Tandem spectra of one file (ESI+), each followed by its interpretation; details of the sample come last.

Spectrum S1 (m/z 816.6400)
{97.101, 8} = C7H13+, {111.117, 6} = C8H15+, {117.091, 12} = C6H13O2+, {131.070, 5} = C6H11O3+, {133.086, 100} = C6H13O3+, {134.089, 3},
{175.096, 4} = C8H15O4+, {177.112, 37} = C8H17O4+, {221.138, 6} = C10H21O5+, {341.341, 4}
ID: C42H90NO13+; most likely C42H86O13 as [M+NH4]+. No structure assigned. Class: Organooxygen compounds. Estimated probability 0.93. tR 11.4 min.
Ranked candidates for C42H86O13 [M+NH4]+: CCCCCCCCCCCCCCCCCCOCCOCCOCCOCCOCCOCCOCCOCCOCCOCCOCCOCCO 0.49 | none of these 0.51

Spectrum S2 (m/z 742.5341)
{95.085, 10} = C7H11+, {109.101, 8} = C8H13+, {121.101, 7} = C9H13+, {135.117, 7} = C10H15+, {184.073, 80} = C5H15NO4P+, {263.237, 8} = C18H31O+,
{265.252, 10} = C18H33O+, {306.279, 6} = C20H36NO+, {601.518, 100} = C39H69O4+, {602.522, 8}
ID: Composition C41H77NO8P+; not identified further. Class: Glycerophospholipids. Estimated probability 1.00. tR 19.3 min.

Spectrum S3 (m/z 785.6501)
{183.992, 100} = C7H5O4P+•, {725.611, 5}, {726.584, 14}, {767.638, 16}
ID: Composition C45H90N2O6P+; not identified further. Estimated probability 0.92. tR 22.4 min.

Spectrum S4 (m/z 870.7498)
{95.085, 41} = C7H11+, {109.101, 26} = C8H13+, {121.101, 25} = C9H13+, {123.117, 21} = C9H15+, {135.117, 21} = C10H15+, {573.487, 100} = C37H65O4+,
{574.490, 86}, {599.502, 62} = C39H67O4+, {600.506, 68}, {854.730, 36}
ID: [M+NH4]+ of TG 52:5, C55H96O6 (rule-based lipid annotation). Sum composition; the individual chains are not resolved. tR 26.6 min.

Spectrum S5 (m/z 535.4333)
{111.044, 68} = C6H7O2+, {115.075, 23} = C6H11O2+, {143.070, 41} = C7H11O3+, {391.322, 18}, {457.403, 54} = C31H53O2+ (loss of C2H6O3), {467.388, 46} = C32H51O2+ (loss of CH8O3),
{485.398, 49} = C32H53O3+ (loss of CH6O2), {499.413, 20} = C33H55O3+ (loss of 2 H2O), {517.424, 63} = C33H57O4+ (loss of H2O), {535.434, 100} = C33H59O5+ precursor
ID: Tentative composition C33H59O5+. Estimated probability 0.75. tR 9.5 min.

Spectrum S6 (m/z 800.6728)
{95.085, 8} = C7H11+, {97.101, 4} = C7H13+, {109.101, 6} = C8H13+, {119.085, 4} = C9H11+, {161.132, 100} = C12H17+, {239.236, 6} = C16H31O+,
{265.252, 10} = C18H33O+, {501.393, 33} = C32H53O4+, {527.408, 39} = C34H55O4+, {577.517, 99} = C37H69O4+
ID: Tentative composition C50H90NO6+. tR 25.9 min.

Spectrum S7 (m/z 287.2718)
{95.085, 7} = C7H11+, {109.101, 7} = C8H13+, {121.101, 6} = C9H13+, {133.101, 6} = C10H13+, {135.117, 14} = C10H15+, {147.117, 11} = C11H15+,
{161.132, 12} = C12H17+, {175.148, 19} = C13H19+, {189.163, 7} = C14H21+ (loss of C7H14), {287.272, 100} = C21H35+ precursor
ID: Composition C21H35+; not identified further. Estimated probability 0.99. tR 28.3 min.

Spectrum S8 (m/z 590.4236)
{104.107, 33}, {121.065, 27} = C8H9O+, {133.086, 100}, {147.080, 14} = C10H11O+, {165.091, 38} = C10H13O2+, {177.112, 26},
{209.117, 16} = C12H17O3+, {247.205, 57} = C17H27O+, {291.232, 95} = C19H31O2+, {531.247, 90}
ID: Composition C31H60NO9+; not identified further. Class: Phenol ethers. Estimated probability 0.98. tR 6.5 min.

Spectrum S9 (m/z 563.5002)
{95.085, 34} = C7H11+, {97.101, 14} = C7H13+, {109.101, 24} = C8H13+, {111.117, 9} = C8H15+, {121.101, 14} = C9H13+, {123.117, 13} = C9H15+,
{135.117, 15} = C10H15+, {225.221, 8} = C15H29O+, {265.252, 9} = C18H33O+, {563.502, 100} = C36H67O4+ precursor
ID: Composition C36H67O4+; not identified further. Class: Glycerolipids. Estimated probability 0.99. tR 27.8 min.

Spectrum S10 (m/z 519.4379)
{95.085, 89} = C7H11+, {97.101, 14} = C7H13+, {107.085, 12} = C8H11+, {109.101, 71} = C8H13+, {121.101, 21} = C9H13+, {123.117, 32} = C9H15+,
{135.117, 15} = C10H15+, {183.174, 34} = C12H23O+, {263.237, 32} = C18H31O+, {519.440, 100} = C33H59O4+ precursor
ID: Composition C33H59O4+; not identified further. Class: Glycerolipids. Estimated probability 0.94. tR 26.5 min.

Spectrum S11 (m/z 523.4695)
{95.085, 40} = C7H11+, {97.101, 12} = C7H13+, {109.101, 28} = C8H13+, {111.117, 8} = C8H15+, {123.117, 16} = C9H15+, {137.132, 8} = C10H17+,
{183.174, 4} = C12H23O+, {211.205, 15} = C14H27O+, {239.236, 10} = C16H31O+, {523.470, 100} = C33H63O4+ precursor
ID: Composition C33H63O4+; not identified further. Class: Glycerolipids. Estimated probability 0.96. tR 26.4 min.

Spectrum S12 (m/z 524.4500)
{97.101, 7} = C7H13+, {111.117, 5} = C8H15+, {117.091, 4} = C6H13O2+, {133.086, 100}, {177.112, 29}, {184.073, 9},
{195.122, 6} = C8H19O5+, {239.149, 6} = C10H23O6+, {283.175, 18} = C12H27O7+, {507.424, 5} = C28H59O7+ (loss of NH3)
ID: C28H62NO7+; most likely C28H58O7 as [M+NH4]+. No structure assigned. Class: Organooxygen compounds. Estimated probability 0.98. tR 10.6 min.
Ranked candidates for C28H58O7 [M+NH4]+: CCCCCCCCCCCCCCCCOCCOCCOCCOCCOCCOCCO 0.47 | none of these 0.53

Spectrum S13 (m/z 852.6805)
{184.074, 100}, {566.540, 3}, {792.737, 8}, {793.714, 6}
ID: ether phosphatidylcholine; PC O-42:4; C50H94NO7P; [M+H]+. tR 23.7 min.

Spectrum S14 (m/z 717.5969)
{183.174, 4} = C12H23O+, {439.378, 15} = C27H51O4+, {461.359, 11} = C27H50NaO4+, {467.409, 10} = C29H55O4+, {489.391, 7} = C29H54NaO4+, {495.440, 27} = C31H59O4+,
{496.443, 7}, {517.421, 19} = C31H58NaO4+, {518.425, 5}, {717.599, 100} = C43H82NaO6+ precursor
ID: C43H82NaO6+; most likely C43H82O6 as [M+Na]+. No structure assigned. Class: Glycerolipids. Estimated probability 0.99. tR 25.7 min.

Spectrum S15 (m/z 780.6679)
{250.253, 13} = C17H32N+, {252.268, 13} = C17H34N+, {264.268, 100} = C18H34N+, {265.271, 11}, {282.279, 13} = C18H36NO+, {354.373, 3},
{600.607, 2}, {602.623, 5} = C41H80NO+, {618.618, 3}
ID: Composition C47H90NO7+; not identified further. Class: Sphingolipids. Estimated probability 1.00. tR 23.8 min.

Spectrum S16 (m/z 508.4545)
{133.086, 100}, {151.096, 9} = C6H15O4+, {175.947, 12}, {177.112, 16}, {195.123, 7} = C8H19O5+, {239.148, 26} = C10H23O6+,
{242.933, 8}, {426.984, 8}, {489.949, 8}, {490.945, 35}
ID: C28H62NO6+; most likely C28H58O6 as [M+NH4]+. No structure assigned. Class: Organooxygen compounds. Estimated probability 0.94. tR 13.2 min.
Ranked candidates for C28H58O6 [M+NH4]+: 2-[2-[2-[2-(2-octadecoxyethoxy)ethoxy]ethoxy]ethoxy]ethanol, CCCCCCCCCCCCCCCCCCOCCOCCOCCOCCOCCO 0.50 | CCCCCCCCCCCCCCCCCCC(O)COCCOCCOCCOCCO 0.03 | none of these 0.47

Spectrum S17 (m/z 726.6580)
{95.085, 28} = C7H11+, {109.101, 22} = C8H13+, {453.393, 56} = C28H53O4+, {467.408, 75} = C29H55O4+, {468.412, 22}, {481.424, 76} = C30H57O4+,
{482.427, 23}, {495.440, 24} = C31H59O4+, {509.455, 100} = C32H61O4+, {510.458, 30}
ID: triacylglycerol; TG 41:0; C44H84O6; [M+NH4]+. tR 26.1 min.

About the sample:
Species named by the depositors: Homo sapiens
MS platform: LTQ Velos ETD
Sample metadata: method: LC-MS/MS lipidomics positive mode
Data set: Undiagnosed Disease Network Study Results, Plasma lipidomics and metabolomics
